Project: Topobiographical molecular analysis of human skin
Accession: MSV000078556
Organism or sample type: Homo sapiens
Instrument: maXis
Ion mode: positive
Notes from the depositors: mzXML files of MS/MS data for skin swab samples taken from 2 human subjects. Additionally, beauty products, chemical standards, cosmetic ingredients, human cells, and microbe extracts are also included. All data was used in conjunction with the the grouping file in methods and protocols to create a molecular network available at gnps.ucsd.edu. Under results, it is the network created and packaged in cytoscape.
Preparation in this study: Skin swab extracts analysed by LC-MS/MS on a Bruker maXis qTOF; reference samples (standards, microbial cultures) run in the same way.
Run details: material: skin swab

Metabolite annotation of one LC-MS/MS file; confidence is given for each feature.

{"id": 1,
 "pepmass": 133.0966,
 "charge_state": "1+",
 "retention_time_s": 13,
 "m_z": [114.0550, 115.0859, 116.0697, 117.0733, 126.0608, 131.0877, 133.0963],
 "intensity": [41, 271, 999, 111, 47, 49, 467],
 "ion": ["", "C5H11N2O+ (H2O lost)", "C5H10NO2+ (NH3 lost)", "", "", "", "precursor"]}
C5H13N2O2+; most likely C5H12N2O2 as [M+H]+. No structure assigned.

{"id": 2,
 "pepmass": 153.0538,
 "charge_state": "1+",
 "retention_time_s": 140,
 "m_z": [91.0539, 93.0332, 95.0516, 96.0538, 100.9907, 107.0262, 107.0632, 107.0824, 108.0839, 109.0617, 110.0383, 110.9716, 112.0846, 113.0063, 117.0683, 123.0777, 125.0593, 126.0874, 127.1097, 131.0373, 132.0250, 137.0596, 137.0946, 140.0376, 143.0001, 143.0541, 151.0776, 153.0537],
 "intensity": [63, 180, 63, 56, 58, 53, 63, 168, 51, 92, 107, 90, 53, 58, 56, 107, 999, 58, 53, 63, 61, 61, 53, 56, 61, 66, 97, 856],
 "ion": ["C7H7+ (CH2O3 lost)", "C6H5O+ (C2H4O2 lost)", "", "", "", "", "", "", "", "", "", "", "", "", "", "", "C7H9O2+ (CO lost)", "", "", "", "", "", "", "", "", "", "", "precursor"]}
Ion formula C8H9O3+; adduct and structure open.

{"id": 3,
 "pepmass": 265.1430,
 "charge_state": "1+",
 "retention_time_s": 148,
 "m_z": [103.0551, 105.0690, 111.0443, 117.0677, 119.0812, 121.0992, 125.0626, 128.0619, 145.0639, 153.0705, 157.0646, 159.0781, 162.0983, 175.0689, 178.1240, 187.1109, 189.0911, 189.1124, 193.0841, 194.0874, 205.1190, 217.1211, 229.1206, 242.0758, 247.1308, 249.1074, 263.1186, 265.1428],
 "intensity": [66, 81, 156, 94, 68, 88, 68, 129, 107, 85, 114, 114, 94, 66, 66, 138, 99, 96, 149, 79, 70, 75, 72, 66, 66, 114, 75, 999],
 "ion": ["C8H7+ (C7H14O4 lost)", "C8H9+ (C7H12O4 lost)", "C6H7O2+ (C9H14O2 lost)", "C9H9+ (C6H12O4 lost)", "", "C9H13+ (C6H8O4 lost)", "", "", "C10H9O+ (C5H12O3 lost)", "C12H9+ (C3H12O4 lost)", "", "C11H11O+ (C4H10O3 lost)", "", "", "", "C13H15O+ (C2H6O3 lost)", "C12H13O2+ (C3H8O2 lost)", "C9H17O4+ (C6H4 lost)", "C11H13O3+ (C4H8O lost)", "", "C13H17O2+ (C2H4O2 lost)", "C14H17O2+ (CH4O2 lost)", "C15H17O2+ (2 H2O lost)", "", "C15H19O3+ (H2O lost)", "", "", "precursor"]}
Ion formula C15H21O4+; adduct and structure open.

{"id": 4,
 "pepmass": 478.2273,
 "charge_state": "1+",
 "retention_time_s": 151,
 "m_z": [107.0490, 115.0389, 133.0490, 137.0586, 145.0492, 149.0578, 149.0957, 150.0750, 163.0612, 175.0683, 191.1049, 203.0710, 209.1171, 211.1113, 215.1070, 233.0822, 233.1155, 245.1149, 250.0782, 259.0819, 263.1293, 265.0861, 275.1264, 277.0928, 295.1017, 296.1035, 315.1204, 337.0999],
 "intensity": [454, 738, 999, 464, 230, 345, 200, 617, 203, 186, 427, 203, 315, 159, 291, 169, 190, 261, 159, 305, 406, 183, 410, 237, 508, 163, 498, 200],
 "ion": ["C7H7O+", "C5H7O3+", "C5H9O4+", "C8H9O2+", "C6H9O4+", "C9H9O2+", "C10H13O+", "C5H12NO4+", "", "", "C12H15O2+", "C12H11O3+", "C12H17O3+", "C15H15O+", "C14H15O2+", "", "C14H17O3+", "C15H17O3+", "", "C11H15O7+", "", "", "", "C11H17O8+", "C11H19O9+ (C10H17NO2 lost)", "", "C18H19O5+ (C3H17NO6 lost)", ""]}
Ion formula C21H36NO11+; adduct and structure open. Likely class: Fatty Acyls.

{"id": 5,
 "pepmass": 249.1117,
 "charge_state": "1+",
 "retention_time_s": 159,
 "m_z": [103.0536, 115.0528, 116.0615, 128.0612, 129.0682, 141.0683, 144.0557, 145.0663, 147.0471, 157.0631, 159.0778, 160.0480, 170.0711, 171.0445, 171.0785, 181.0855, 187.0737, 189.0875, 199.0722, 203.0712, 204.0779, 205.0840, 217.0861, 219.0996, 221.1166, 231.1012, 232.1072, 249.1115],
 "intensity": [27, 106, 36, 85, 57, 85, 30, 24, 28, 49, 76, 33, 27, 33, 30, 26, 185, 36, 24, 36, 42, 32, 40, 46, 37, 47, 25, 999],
 "ion": ["C8H7+ (C6H10O4 lost)", "C9H7+ (C5H10O4 lost)", "", "", "C10H9+ (C4H8O4 lost)", "C11H9+ (C3H8O4 lost)", "", "", "", "C11H9O+ (C3H8O3 lost)", "C11H11O+ (C3H6O3 lost)", "", "", "C11H7O2+ (C3H10O2 lost)", "C12H11O+ (C2H6O3 lost)", "C10H13O3+ (C4H4O lost)", "C12H11O2+ (C2H6O2 lost)", "", "C13H11O2+ (CH6O2 lost)", "C12H11O3+ (C2H6O lost)", "", "C12H13O3+ (C2H4O lost)", "C13H13O3+ (CH4O lost)", "C13H15O3+ (CH2O lost)", "C13H17O3+ (CO lost)", "C14H15O3+ (H2O lost)", "", "precursor"]}
Ion formula C14H17O4+; adduct and structure open.

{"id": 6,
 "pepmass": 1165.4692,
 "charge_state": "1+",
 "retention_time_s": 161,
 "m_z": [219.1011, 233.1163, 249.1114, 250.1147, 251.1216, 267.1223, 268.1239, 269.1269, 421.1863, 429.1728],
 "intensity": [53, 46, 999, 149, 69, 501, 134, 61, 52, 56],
 "ion": ["C13H15O3+", "C14H17O3+", "C14H17O4+", "", "", "C14H19O5+", "", "", "", "C20H29O10+"]}
Ion formula C56H77O26+; adduct and structure open. Likely class: Lignan glycosides.
Structure candidates for C28H38O13 [2M+H]+, most likely first: Lyoniresinol 9'-glucoside, COc1cc(C2c3c(cc(OC)c(O)c3OC)CC(CO)C2COC2OC(CO)C(O)C(O)C2O)cc(OC)c1O 30%; Lyoniresinol 9-glucoside, COc1cc(C2c3c(cc(OC)c(O)c3OC)CC(COC3OC(CO)C(O)C(O)C3O)C2CO)cc(OC)c1O 12%; COc1cc(C2c3c(cc(OC)c(OC)c3O)CC(COC3OC(CO)C(O)C(O)C3O)C2CO)cc(O)c1OC 3%; not listed 55%

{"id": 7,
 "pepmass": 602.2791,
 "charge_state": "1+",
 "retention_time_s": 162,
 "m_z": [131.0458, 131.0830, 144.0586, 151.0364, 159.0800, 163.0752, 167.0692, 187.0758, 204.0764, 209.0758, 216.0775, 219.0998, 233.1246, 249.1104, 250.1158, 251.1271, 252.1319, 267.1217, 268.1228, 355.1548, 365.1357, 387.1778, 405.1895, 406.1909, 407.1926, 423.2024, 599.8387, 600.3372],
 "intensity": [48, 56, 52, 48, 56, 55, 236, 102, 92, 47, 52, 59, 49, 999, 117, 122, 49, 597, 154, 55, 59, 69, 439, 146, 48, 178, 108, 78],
 "ion": ["", "C10H11+", "", "C8H7O3+", "C11H11O+", "C10H11O2+", "C9H11O3+", "C12H11O2+", "", "", "", "C13H15O3+", "", "C14H17O4+", "", "C14H19O4+", "", "C14H19O5+", "", "C14H27O10+", "", "", "", "", "", "", "", ""]}
C28H44NO13+; most likely C28H40O13 as [M+NH4]+. No structure assigned.

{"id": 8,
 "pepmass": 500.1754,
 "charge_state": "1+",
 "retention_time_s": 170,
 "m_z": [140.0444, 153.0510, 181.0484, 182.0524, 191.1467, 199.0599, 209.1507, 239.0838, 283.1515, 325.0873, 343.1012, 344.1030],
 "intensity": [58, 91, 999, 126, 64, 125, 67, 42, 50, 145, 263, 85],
 "ion": ["", "", "C9H9O4+", "", "", "C9H11O5+", "C13H21O2+", "C19H11+", "C15H23O5+", "C15H17O8+ (C7H13NO4 lost)", "C15H19O9+ (C7H11NO3 lost)", ""]}
C22H30NO12+; most likely C22H26O12 as [M+NH4]+. No structure assigned. Likely class: Tannins.
Structure candidates for C22H26O12 [M+NH4]+, most likely first: 4-Hydroxy-2-methoxyphenol 1-O-(6-O-syringoyl)glucoside, COc1cc(O)ccc1OC1OC(COC(=O)c2cc(OC)c(O)c(OC)c2)C(O)C(O)C1O 23%; COc1cc(OC2OC(COC(=O)c3cc(OC)c(O)c(OC)c3)C(O)C(O)C2O)ccc1O 12%; not listed 65%

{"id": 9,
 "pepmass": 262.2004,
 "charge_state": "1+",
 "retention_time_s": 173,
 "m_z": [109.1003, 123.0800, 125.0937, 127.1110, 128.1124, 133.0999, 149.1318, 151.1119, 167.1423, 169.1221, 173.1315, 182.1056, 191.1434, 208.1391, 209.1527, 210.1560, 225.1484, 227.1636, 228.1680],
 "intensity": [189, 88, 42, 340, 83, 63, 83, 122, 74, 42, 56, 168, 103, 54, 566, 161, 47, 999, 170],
 "ion": ["C8H13+ (C5H15NO4 lost)", "C8H11O+ (C5H17NO3 lost)", "C8H13O+ (C5H15NO3 lost)", "C8H15O+ (C5H13NO3 lost)", "", "C10H13+ (C3H15NO4 lost)", "C11H17+ (C2H11NO4 lost)", "C10H15O+ (C3H13NO3 lost)", "C11H19O+ (C2H9NO3 lost)", "C10H17O2+ (C3H11NO2 lost)", "C13H17+ (H11NO4 lost)", "", "C13H19O+ (H9NO3 lost)", "", "C13H21O2+ (2 H2O + NH3 lost)", "", "", "C13H23O3+ (H2O + NH3 lost)", ""]}
C13H28NO4+; most likely C13H24O4 as [M+NH4]+. No structure assigned.
Structure candidates for C13H24O4 [M+NH4]+, most likely first: CC(=O)CCC(O)C1(C)CCC(C(C)(C)O)O1 11%; not listed 89%

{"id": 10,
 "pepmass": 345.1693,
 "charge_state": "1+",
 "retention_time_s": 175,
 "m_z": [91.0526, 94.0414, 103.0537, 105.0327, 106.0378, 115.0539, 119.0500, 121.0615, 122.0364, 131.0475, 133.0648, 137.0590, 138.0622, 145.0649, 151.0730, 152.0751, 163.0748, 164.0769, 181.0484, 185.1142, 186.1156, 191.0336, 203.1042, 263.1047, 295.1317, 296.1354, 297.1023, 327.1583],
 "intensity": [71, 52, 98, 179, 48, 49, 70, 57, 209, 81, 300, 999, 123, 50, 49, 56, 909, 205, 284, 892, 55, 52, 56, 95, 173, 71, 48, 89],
 "ion": ["C7H7+", "", "C8H7+", "C7H5O+", "", "C9H7+", "C8H7O+", "", "", "C9H7O+", "C9H9O+", "C8H9O2+", "", "C10H9O+", "C9H11O2+ (C11H14O3 lost)", "", "C10H11O2+ (C10H14O3 lost)", "", "C9H9O4+ (C11H16O lost)", "C10H17O3+ (C10H8O2 lost)", "", "C10H7O4+ (C10H18O lost)", "C13H15O2+ (C7H10O3 lost)", "C18H15O2+ (C2H10O3 lost)", "C19H19O3+ (CH6O2 lost)", "", "", "C20H23O4+ (H2O lost)"]}
Ion formula C20H25O5+; adduct and structure open.
Structure candidates, most likely first: Secoisolariciresinol, COc1cc(CC(CO)C(CO)Cc2ccc(O)c(OC)c2)ccc1O as [M+H-H2O]+ 9%; 3,4-Divanillyltetrahydrofuran, COc1cc(CC2COCC2Cc2ccc(O)c(OC)c2)ccc1O as [M+H]+ 7%; COc1cc(CCC(O)CC(=O)CCc2ccc(O)cc2)ccc1O as [M+H]+ 4%; not listed 80%

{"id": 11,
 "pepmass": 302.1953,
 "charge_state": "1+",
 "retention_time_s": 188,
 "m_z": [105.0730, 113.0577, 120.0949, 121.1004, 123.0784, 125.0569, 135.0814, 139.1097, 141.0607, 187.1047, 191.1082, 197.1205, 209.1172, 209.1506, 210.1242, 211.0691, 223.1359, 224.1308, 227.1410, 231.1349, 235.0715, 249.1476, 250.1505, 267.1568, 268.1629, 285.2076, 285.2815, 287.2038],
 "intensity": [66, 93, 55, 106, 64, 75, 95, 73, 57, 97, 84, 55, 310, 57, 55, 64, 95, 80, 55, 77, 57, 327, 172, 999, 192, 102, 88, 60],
 "ion": ["", "C6H9O2+ (C9H19NO3 lost)", "", "C9H13+ (C6H15NO5 lost)", "C8H11O+ (C7H17NO4 lost)", "", "C9H11O+ (C6H17NO4 lost)", "C9H15O+ (C6H13NO4 lost)", "", "", "", "", "C12H17O3+ (C3H11NO2 lost)", "C13H21O2+ (C2H7NO3 lost)", "", "", "", "", "", "C15H19O2+ (H9NO3 lost)", "", "C15H21O3+ (2 H2O + NH3 lost)", "", "C15H23O4+ (H2O + NH3 lost)", "", "", "", ""]}
Ion formula C15H28NO5+; adduct and structure open.

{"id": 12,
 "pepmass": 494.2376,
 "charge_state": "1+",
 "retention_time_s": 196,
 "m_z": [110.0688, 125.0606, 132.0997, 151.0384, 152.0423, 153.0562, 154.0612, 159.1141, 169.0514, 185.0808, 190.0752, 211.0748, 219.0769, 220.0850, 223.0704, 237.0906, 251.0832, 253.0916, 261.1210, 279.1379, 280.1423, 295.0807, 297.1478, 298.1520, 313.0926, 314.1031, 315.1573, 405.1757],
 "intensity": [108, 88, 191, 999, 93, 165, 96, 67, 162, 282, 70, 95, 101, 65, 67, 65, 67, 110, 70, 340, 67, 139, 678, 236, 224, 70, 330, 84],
 "ion": ["", "C7H9O2+", "", "C8H7O3+", "", "", "", "C12H15+", "", "C9H13O4+", "", "C14H11O2+", "C16H11O+", "", "", "C16H13O2+", "C20H11+", "C9H17O8+", "", "", "", "C14H15O7+ (C11H21NO2 lost)", "C19H21O3+ (C6H15NO6 lost)", "", "C14H17O8+ (C11H19NO lost)", "", "C19H23O4+ (C6H13NO5 lost)", ""]}
C25H36NO9+; most likely C25H32O9 as [M+NH4]+. No structure assigned.
